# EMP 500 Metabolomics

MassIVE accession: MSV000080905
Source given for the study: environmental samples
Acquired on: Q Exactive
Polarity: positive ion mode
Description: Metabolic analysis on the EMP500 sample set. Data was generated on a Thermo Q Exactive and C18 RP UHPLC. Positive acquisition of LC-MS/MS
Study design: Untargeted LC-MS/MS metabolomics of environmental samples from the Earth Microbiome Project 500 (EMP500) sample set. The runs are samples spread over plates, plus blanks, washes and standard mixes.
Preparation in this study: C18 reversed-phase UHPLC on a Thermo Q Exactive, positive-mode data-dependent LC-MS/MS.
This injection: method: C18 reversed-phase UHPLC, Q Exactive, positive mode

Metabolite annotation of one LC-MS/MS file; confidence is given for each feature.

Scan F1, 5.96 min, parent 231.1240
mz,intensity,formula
82.0654,3,C5H8N+
83.0606,4,C4H7N2+
107.0605,8,C6H7N2+
124.0870,1,C6H10N3+
125.0707,1,C6H9N2O+
147.0915,1,C9H11N2+ (C3H4N2O lost)
148.0871,14,C8H10N3+ (C4H5NO lost)
149.0712,10,C8H9N2O+ (C4H6N2 lost)
150.0665,11,C7H8N3O+ (C5H7N lost)
172.0869,1,C10H10N3+ (C2H5NO lost)
173.0711,1,C10H9N2O+ (C2H6N2 lost)
189.1136,9,C10H13N4+ (C2H2O lost)
190.0973,9,C10H12N3O+ (C2H3N lost)
231.1239,100,C12H15N4O+ (precursor)
Interpretation: The ion is C12H15N4O+.

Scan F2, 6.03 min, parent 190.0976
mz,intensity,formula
66.0341,7,C4H4N+
73.0287,7,
84.0445,16,C4H6NO+
107.0604,36,C6H7N2+ (C4H5NO lost)
118.0860,4,
121.9660,2,
125.0710,36,C6H9N2O+ (C4H3N lost)
148.0869,13,C8H10N3+ (C2H2O lost)
149.0708,3,C8H9N2O+ (C2H3N lost)
150.0547,1,
150.0657,1,
172.0869,4,C10H10N3+ (H2O lost)
173.0820,2,
190.0970,100,C10H12N3O+ (precursor)
Interpretation: The ion is C10H12N3O+.

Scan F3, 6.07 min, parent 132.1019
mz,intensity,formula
58.0656,10,C3H8N+ (C3H6O2 lost)
59.0734,12,
62.9293,1,
86.0965,2,C5H12N+ (CH2O2 lost)
88.0043,8,
89.0020,4,
97.0096,5,
98.0072,3,
115.9640,2,
117.9594,1,
121.9664,1,
132.1020,100,C6H14NO2+ (precursor)
Interpretation: The ion is C6H14NO2+.

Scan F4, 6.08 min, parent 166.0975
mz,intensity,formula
83.0606,5,C4H7N2+ (C4H5NO lost)
84.0446,15,C4H6NO+ (C4H6N2 lost)
123.0916,3,
124.0871,100,C6H10N3+ (C2H2O lost)
125.0711,10,C6H9N2O+ (C2H3N lost)
125.0822,7,
125.0905,4,
148.0869,7,C8H10N3+ (H2O lost)
149.0713,12,C8H9N2O+ (NH3 lost)
166.0977,55,C8H12N3O+ (precursor)
Interpretation: The ion is C8H12N3O+.

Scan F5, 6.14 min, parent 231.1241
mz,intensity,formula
56.0058,1,
82.0653,5,C5H8N+
83.0603,6,C4H7N2+
107.0603,11,C6H7N2+
124.0870,1,C6H10N3+
125.0714,3,C6H9N2O+
134.9389,1,
148.0871,15,C8H10N3+ (C4H5NO lost)
149.0710,6,C8H9N2O+ (C4H6N2 lost)
150.0664,15,C7H8N3O+ (C5H7N lost)
189.1136,6,C10H13N4+ (C2H2O lost)
190.0971,7,C10H12N3O+ (C2H3N lost)
231.1241,100,C12H15N4O+ (precursor)
Interpretation: The ion is C12H15N4O+.

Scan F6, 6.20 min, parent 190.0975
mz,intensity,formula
66.0343,10,C4H4N+
73.0285,3,
84.0446,22,C4H6NO+
104.0083,3,
107.0605,44,C6H7N2+ (C4H5NO lost)
121.9658,3,
125.0710,45,C6H9N2O+ (C4H3N lost)
148.0874,19,C8H10N3+ (C2H2O lost)
149.0713,3,C8H9N2O+ (C2H3N lost)
172.0866,3,C10H10N3+ (H2O lost)
190.0973,100,C10H12N3O+ (precursor)
Interpretation: The ion is C10H12N3O+.

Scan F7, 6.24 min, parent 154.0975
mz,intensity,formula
67.0158,6,
70.0658,3,
89.0024,4,
90.0011,4,
98.0078,9,
99.0063,2,
101.0114,4,
111.0556,3,
111.0918,3,
112.0508,4,
112.0759,3,
113.0714,3,
126.0663,100,C5H8N3O+ (C2H4 lost)
154.0983,84,C7H12N3O+ (precursor)
Interpretation: The ion is C7H12N3O+.

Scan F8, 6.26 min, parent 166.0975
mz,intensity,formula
83.0605,2,
84.0446,38,C4H6NO+ (C4H6N2 lost)
84.9597,4,
115.9640,2,
121.0759,2,
124.0870,76,C6H10N3+ (C2H2O lost)
125.0710,10,C6H9N2O+ (C2H3N lost)
125.0819,13,
125.0902,2,
126.0662,6,C5H8N3O+ (C3H4 lost)
148.0868,9,C8H10N3+ (H2O lost)
149.0714,15,C8H9N2O+ (NH3 lost)
150.0657,2,
166.0975,100,C8H12N3O+ (precursor)
Interpretation: The ion is C8H12N3O+.

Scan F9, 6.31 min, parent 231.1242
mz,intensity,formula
82.0651,3,C5H8N+
83.0604,4,C4H7N2+
107.0603,13,C6H7N2+
121.9724,2,
123.9724,4,
124.0870,2,C6H10N3+
125.0707,3,C6H9N2O+
148.0868,10,C8H10N3+ (C4H5NO lost)
149.0712,2,C8H9N2O+ (C4H6N2 lost)
150.0663,18,C7H8N3O+ (C5H7N lost)
165.9631,2,
167.9619,3,
189.1135,3,C10H13N4+ (C2H2O lost)
231.1240,100,C12H15N4O+ (precursor)
Interpretation: Likely formula C12H14N4O ([M+H]+, ion C12H15N4O+).
Ranked candidates for C12H14N4O [M+H]+: Cc1cc(-n2c(C)nc(C)cc2=O)nc(C)n1 (in silico), p=0.06 | Cc1cc(N2N=C(C3CC3)CC2=O)nc(C)n1, p=0.04 | none of these, p=0.90

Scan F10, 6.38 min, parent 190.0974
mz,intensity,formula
66.0342,11,C4H4N+
84.0446,24,C4H6NO+
104.0084,9,
107.0604,49,C6H7N2+ (C4H5NO lost)
120.9491,4,
120.9646,10,
121.9730,13,
122.9644,12,
123.9724,30,
125.0711,53,C6H9N2O+ (C4H3N lost)
138.9596,4,
148.0869,12,C8H10N3+ (C2H2O lost)
167.9621,9,
190.0975,100,C10H12N3O+ (precursor)
Interpretation: Likely formula C10H11N3O ([M+H]+, ion C10H12N3O+).
Ranked candidates for C10H11N3O [M+H]+: Cc1cc(C)n2c(=O)cc(C)nc2n1 (in silico), p=0.20 | none of these, p=0.80

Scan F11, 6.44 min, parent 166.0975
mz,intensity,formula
84.0445,39,C4H6NO+ (C4H6N2 lost)
84.9597,6,
102.9563,11,
115.9640,10,
116.9718,9,
124.0870,63,C6H10N3+ (C2H2O lost)
125.0712,6,C6H9N2O+ (C2H3N lost)
125.0822,12,
125.9721,10,
126.0661,6,C5H8N3O+ (C3H4 lost)
133.9746,5,
148.0867,10,C8H10N3+ (H2O lost)
149.0711,14,C8H9N2O+ (NH3 lost)
166.0975,100,C8H12N3O+ (precursor)
Interpretation: The ion is C8H12N3O+.

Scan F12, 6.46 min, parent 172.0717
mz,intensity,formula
72.0447,10,C3H6NO+
89.0710,12,C3H9N2O+ (C3HNO2 lost)
100.1121,11,
130.0612,100,C4H8N3O2+ (C2H2O lost)
172.0720,4,C6H10N3O3+ (precursor)
Interpretation: Likely formula C6H9N3O3 ([M+H]+, ion C6H10N3O3+).
Ranked candidates for C6H9N3O3 [M+H]+: 1-[2-(nitromethylidene)imidazolidin-1-yl]ethanone, CC(=O)N1CCNC1=C[N+](=O)[O-], p=0.11 | none of these, p=0.89

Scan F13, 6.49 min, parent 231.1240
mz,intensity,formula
82.0652,3,C5H8N+
107.0606,12,C6H7N2+
118.9498,3,
121.9729,7,
123.9724,6,
125.0706,3,C6H9N2O+
148.0872,15,C8H10N3+ (C4H5NO lost)
149.0711,8,C8H9N2O+ (C4H6N2 lost)
150.0663,18,C7H8N3O+ (C5H7N lost)
165.9628,7,
167.9619,6,
189.1131,6,C10H13N4+ (C2H2O lost)
190.0968,2,C10H12N3O+ (C2H3N lost)
231.1240,100,C12H15N4O+ (precursor)
Interpretation: Likely formula C12H14N4O ([M+H]+, ion C12H15N4O+).
Ranked candidates for C12H14N4O [M+H]+: Cc1cc(-n2c(C)nc(C)cc2=O)nc(C)n1 (in silico), p=0.06 | Cc1cc(N2N=C(C3CC3)CC2=O)nc(C)n1, p=0.04 | none of these, p=0.90

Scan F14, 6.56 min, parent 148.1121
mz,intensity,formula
62.9821,3,
64.9278,6,
105.0700,100,C8H9+ (C2H5N lost)
106.0734,5,
107.0613,4,
120.9650,13,
123.9644,40,
124.9679,28,
148.1124,21,C10H14N+ (precursor)
Interpretation: The ion is C10H14N+.

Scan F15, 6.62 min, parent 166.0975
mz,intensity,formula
83.0606,4,C4H7N2+ (C4H5NO lost)
84.0445,38,C4H6NO+ (C4H6N2 lost)
84.9599,7,
102.9565,8,
115.9641,7,
116.9720,8,
124.0870,57,C6H10N3+ (C2H2O lost)
125.0713,9,C6H9N2O+ (C2H3N lost)
125.0824,13,
125.9723,8,
126.0663,6,C5H8N3O+ (C3H4 lost)
148.0867,9,C8H10N3+ (H2O lost)
149.0711,19,C8H9N2O+ (NH3 lost)
166.0978,100,C8H12N3O+ (precursor)
Interpretation: The ion is C8H12N3O+.

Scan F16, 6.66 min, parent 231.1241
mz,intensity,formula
82.0652,5,C5H8N+
83.0605,9,C4H7N2+
90.9767,3,
107.0603,13,C6H7N2+
121.9728,7,
123.9725,5,
125.0708,3,C6H9N2O+
148.0870,17,C8H10N3+ (C4H5NO lost)
149.0712,7,C8H9N2O+ (C4H6N2 lost)
150.0663,16,C7H8N3O+ (C5H7N lost)
165.9624,7,
167.9614,5,
190.0974,5,C10H12N3O+ (C2H3N lost)
231.1241,100,C12H15N4O+ (precursor)
Interpretation: The ion is C12H15N4O+.

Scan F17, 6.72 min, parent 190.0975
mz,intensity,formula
66.0343,9,C4H4N+
84.0444,24,C4H6NO+
87.9772,10,
104.0084,17,
107.0605,54,C6H7N2+ (C4H5NO lost)
121.9729,10,
122.9644,8,
123.9726,18,
125.0710,45,C6H9N2O+ (C4H3N lost)
148.0869,9,C8H10N3+ (C2H2O lost)
149.0823,3,
150.0550,6,
172.0872,3,C10H10N3+ (H2O lost)
190.0974,100,C10H12N3O+ (precursor)
Interpretation: Likely formula C10H11N3O ([M+H]+, ion C10H12N3O+).
Ranked candidates for C10H11N3O [M+H]+: Cc1cc(C)n2c(=O)cc(C)nc2n1 (in silico), p=0.20 | none of these, p=0.80

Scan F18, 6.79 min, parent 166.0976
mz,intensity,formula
84.0446,33,C4H6NO+ (C4H6N2 lost)
84.9599,9,
102.9565,8,
115.9642,8,
116.9719,5,
123.0918,5,C7H11N2+ (HNCO lost)
124.0871,60,C6H10N3+ (C2H2O lost)
125.0719,10,C6H9N2O+ (C2H3N lost)
125.0824,12,
125.9722,9,
126.0662,9,C5H8N3O+ (C3H4 lost)
148.0869,8,C8H10N3+ (H2O lost)
149.0711,26,C8H9N2O+ (NH3 lost)
166.0979,100,C8H12N3O+ (precursor)
Interpretation: The ion is C8H12N3O+.

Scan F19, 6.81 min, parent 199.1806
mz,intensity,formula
52.9635,5,
74.0967,100,C4H12N+
90.9766,6,
100.0757,33,C5H10NO+ (C6H13N lost)
136.0010,8,
150.1825,6,
154.0115,28,
156.0067,6,
158.1543,10,C9H20NO+ (C2H3N lost)
199.1810,37,C11H23N2O+ (precursor)
Interpretation: Likely formula C11H22N2O ([M+H]+, ion C11H23N2O+). Class: Organic carbonic acids and derivatives.
Ranked candidates for C11H22N2O [M+H]+: 3-cyclohexyl-1,1-diethylurea, CCN(CC)C(=O)NC1CCCCC1, p=0.29 | none of these, p=0.71

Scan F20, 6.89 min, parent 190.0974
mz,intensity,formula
66.0342,8,C4H4N+
84.0446,26,C4H6NO+
87.9770,9,
104.0082,20,
107.0605,49,C6H7N2+ (C4H5NO lost)
120.9649,9,
121.9727,10,
122.9649,8,
123.9724,19,
125.0711,52,C6H9N2O+ (C4H3N lost)
138.9594,7,
148.0868,9,C8H10N3+ (C2H2O lost)
149.0713,4,C8H9N2O+ (C2H3N lost)
190.0974,100,C10H12N3O+ (precursor)
Interpretation: Likely formula C10H11N3O ([M+H]+, ion C10H12N3O+).
Ranked candidates for C10H11N3O [M+H]+: Cc1cc(C)n2c(=O)cc(C)nc2n1 (in silico), p=0.20 | none of these, p=0.80

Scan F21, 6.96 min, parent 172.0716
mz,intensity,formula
72.0447,9,C3H6NO+
89.0710,14,C3H9N2O+ (C3HNO2 lost)
100.1121,7,
130.0612,100,C4H8N3O2+ (C2H2O lost)
172.0723,3,C6H10N3O3+ (precursor)
Interpretation: Likely formula C6H9N3O3 ([M+H]+, ion C6H10N3O3+).
Ranked candidates for C6H9N3O3 [M+H]+: 1-[2-(nitromethylidene)imidazolidin-1-yl]ethanone, CC(=O)N1CCNC1=C[N+](=O)[O-], p=0.11 | none of these, p=0.89

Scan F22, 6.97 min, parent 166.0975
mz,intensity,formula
84.0445,29,C4H6NO+ (C4H6N2 lost)
84.9458,6,
84.9598,8,
102.9560,9,
115.9643,6,
116.9720,7,
124.0870,52,C6H10N3+ (C2H2O lost)
125.0712,9,C6H9N2O+ (C2H3N lost)
125.0821,13,
125.9723,11,
126.0663,8,C5H8N3O+ (C3H4 lost)
148.0869,8,C8H10N3+ (H2O lost)
149.0711,26,C8H9N2O+ (NH3 lost)
166.0977,100,C8H12N3O+ (precursor)
Interpretation: The ion is C8H12N3O+.

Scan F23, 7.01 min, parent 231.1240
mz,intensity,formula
83.0605,7,C4H7N2+
90.9764,3,
107.0604,12,C6H7N2+
121.9731,4,
123.9722,6,
125.0715,3,C6H9N2O+
148.0872,15,C8H10N3+ (C4H5NO lost)
149.0712,7,C8H9N2O+ (C4H6N2 lost)
150.0663,17,C7H8N3O+ (C5H7N lost)
162.9982,6,
165.9627,6,
189.1138,6,C10H13N4+ (C2H2O lost)
190.0976,8,C10H12N3O+ (C2H3N lost)
231.1241,100,C12H15N4O+ (precursor)
Interpretation: The ion is C12H15N4O+.

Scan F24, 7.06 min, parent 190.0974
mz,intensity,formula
66.0343,7,C4H4N+
84.0446,20,C4H6NO+
87.9770,6,
104.0082,14,
107.0604,44,C6H7N2+ (C4H5NO lost)
120.9489,3,
120.9647,5,
121.9727,8,
122.9645,5,
123.9723,16,
125.0711,40,C6H9N2O+ (C4H3N lost)
148.0875,9,C8H10N3+ (C2H2O lost)
150.0551,6,
190.0974,100,C10H12N3O+ (precursor)
Interpretation: Likely formula C10H11N3O ([M+H]+, ion C10H12N3O+).
Ranked candidates for C10H11N3O [M+H]+: Cc1cc(C)n2c(=O)cc(C)nc2n1 (in silico), p=0.20 | none of these, p=0.80

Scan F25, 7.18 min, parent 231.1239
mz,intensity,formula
82.0655,3,C5H8N+
83.0604,3,C4H7N2+
107.0604,9,C6H7N2+
121.9725,5,
123.9724,6,
148.0870,17,C8H10N3+ (C4H5NO lost)
149.0708,8,C8H9N2O+ (C4H6N2 lost)
150.0667,16,C7H8N3O+ (C5H7N lost)
162.9975,5,
165.9621,6,
167.9623,6,
189.1134,8,C10H13N4+ (C2H2O lost)
190.0971,10,C10H12N3O+ (C2H3N lost)
231.1239,100,C12H15N4O+ (precursor)
Interpretation: The ion is C12H15N4O+.

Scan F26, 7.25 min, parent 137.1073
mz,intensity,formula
54.0344,1,C3H4N+ (C5H9N lost)
56.0499,1,C3H6N+ (C5H7N lost)
94.0651,4,C6H8N+ (C2H5N lost)
95.0603,5,C5H7N2+ (C3H6 lost)
96.0445,4,
96.0560,1,
96.0808,4,C6H10N+ (C2H3N lost)
97.0762,1,C5H9N2+ (C3H4 lost)
109.0763,4,C6H9N2+ (C2H4 lost)
110.0713,1,
111.0554,3,
119.0606,4,
124.0388,2,
137.1074,100,C8H13N2+ (precursor)
Interpretation: The ion is C8H13N2+.

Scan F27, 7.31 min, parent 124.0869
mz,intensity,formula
82.0653,1,C5H8N+ (CH2N2 lost)
83.0605,5,C4H7N2+ (C2H3N lost)
84.0446,5,
84.0556,1,C3H6N3+ (C3H4 lost)
107.0604,3,C6H7N2+ (NH3 lost)
124.0870,100,C6H10N3+ (precursor)
Interpretation: The ion is C6H10N3+. Class: Diazines.

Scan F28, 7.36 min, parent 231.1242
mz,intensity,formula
90.9767,5,
107.0605,10,C6H7N2+
121.9725,3,
123.9724,2,
148.0868,19,C8H10N3+ (C4H5NO lost)
149.0712,19,C8H9N2O+ (C4H6N2 lost)
150.0665,11,C7H8N3O+ (C5H7N lost)
162.9981,10,
165.9622,3,
167.9620,5,
189.1137,15,C10H13N4+ (C2H2O lost)
190.0981,17,C10H12N3O+ (C2H3N lost)
190.1155,2,
231.1238,100,C12H15N4O+ (precursor)
Interpretation: The ion is C12H15N4O+.

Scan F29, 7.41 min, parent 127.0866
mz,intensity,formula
58.0656,10,C3H8N+ (C3H3NO lost)
59.0608,86,C2H7N2+ (C4H4O lost)
60.0448,6,C2H6NO+ (C4H5N lost)
68.0498,25,C4H6N+ (C2H5NO lost)
69.0338,25,C4H5O+ (C2H6N2 lost)
82.0654,11,C5H8N+ (CH3NO lost)
84.0809,7,C5H10N+ (HNCO lost)
85.0397,37,C3H5N2O+ (C3H6 lost)
85.0762,55,C4H9N2+ (C2H2O lost)
86.0601,14,C4H8NO+ (C2H3N lost)
86.0966,9,
99.0918,17,C5H11N2+ (CO lost)
110.0599,10,C6H8NO+ (NH3 lost)
127.0867,100,C6H11N2O+ (precursor)
Interpretation: Likely formula C6H10N2O ([M+H]+, ion C6H11N2O+).
Ranked candidates for C6H10N2O [M+H]+: 2,4-dimethyl-4,5-dihydro-1H-pyrimidin-6-one, CC1=NC(C)CC(=O)N1, p=0.45 | 2-methyl-1,4,5,6-tetrahydro-1,3-diazepin-7-one, CC1=NCCCC(=O)N1, p=0.06 | none of these, p=0.49

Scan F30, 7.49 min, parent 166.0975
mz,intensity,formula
83.0605,9,C4H7N2+ (C4H5NO lost)
84.0446,3,
124.0871,100,C6H10N3+ (C2H2O lost)
125.0710,9,C6H9N2O+ (C2H3N lost)
125.0822,7,
125.0905,2,
148.0869,8,C8H10N3+ (H2O lost)
149.0708,2,
166.0975,35,C8H12N3O+ (precursor)
Interpretation: Likely formula C8H11N3O ([M+H]+, ion C8H12N3O+).
Ranked candidates for C8H11N3O [M+H]+: N-(2,5-dimethylpyrimidin-4-yl)acetamide, CC(=O)Nc1nc(C)ncc1C (in silico), p=0.09 | CC(=O)Nc1cnc(C)nc1C (in silico), p=0.04 | CC(=O)Nc1nc(C)cnc1C (in silico), p=0.04 | none of these, p=0.83

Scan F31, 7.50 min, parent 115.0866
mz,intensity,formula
56.0500,32,C3H6N+ (C2H5NO lost)
57.0340,2,
58.0656,3,
59.0609,32,C2H7N2+ (C3H4O lost)
60.0449,5,C2H6NO+ (C3H5N lost)
70.0655,5,C4H8N+ (CH3NO lost)
71.0294,7,
72.0811,4,C4H10N+ (HNCO lost)
73.0763,100,C3H9N2+ (C2H2O lost)
74.0603,12,C3H8NO+ (C2H3N lost)
74.0967,3,
115.0869,9,C5H11N2O+ (precursor)
Interpretation: Likely formula C5H10N2O ([M+H]+, ion C5H11N2O+).
Ranked candidates for C5H10N2O [M+H]+: N-(1-aminopropylidene)acetamide, CCC(N)=NC(C)=O, p=0.11 | N-ethanimidoyl-N-methylacetamide, CC(=N)N(C)C(C)=O, p=0.05 | none of these, p=0.84

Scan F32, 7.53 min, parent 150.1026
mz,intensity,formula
68.0499,8,C4H6N+ (C4H6N2 lost)
69.0450,4,C3H5N2+ (C5H7N lost)
82.9450,3,
83.0604,4,C4H7N2+ (C4H5N lost)
100.0244,5,
108.0557,3,C5H6N3+ (C3H6 lost)
109.0761,32,C6H9N2+ (C2H3N lost)
110.0601,9,
110.0841,21,
123.0918,7,C7H11N2+ (HCN lost)
128.0193,9,
133.0761,23,C8H9N2+ (NH3 lost)
134.0708,6,C7H8N3+ (CH4 lost)
150.1025,100,C8H12N3+ (precursor)
Interpretation: The ion is C8H12N3+.

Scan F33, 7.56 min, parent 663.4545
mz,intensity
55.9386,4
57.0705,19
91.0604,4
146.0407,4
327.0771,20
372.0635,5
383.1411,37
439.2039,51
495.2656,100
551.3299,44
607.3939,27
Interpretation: Not annotated.
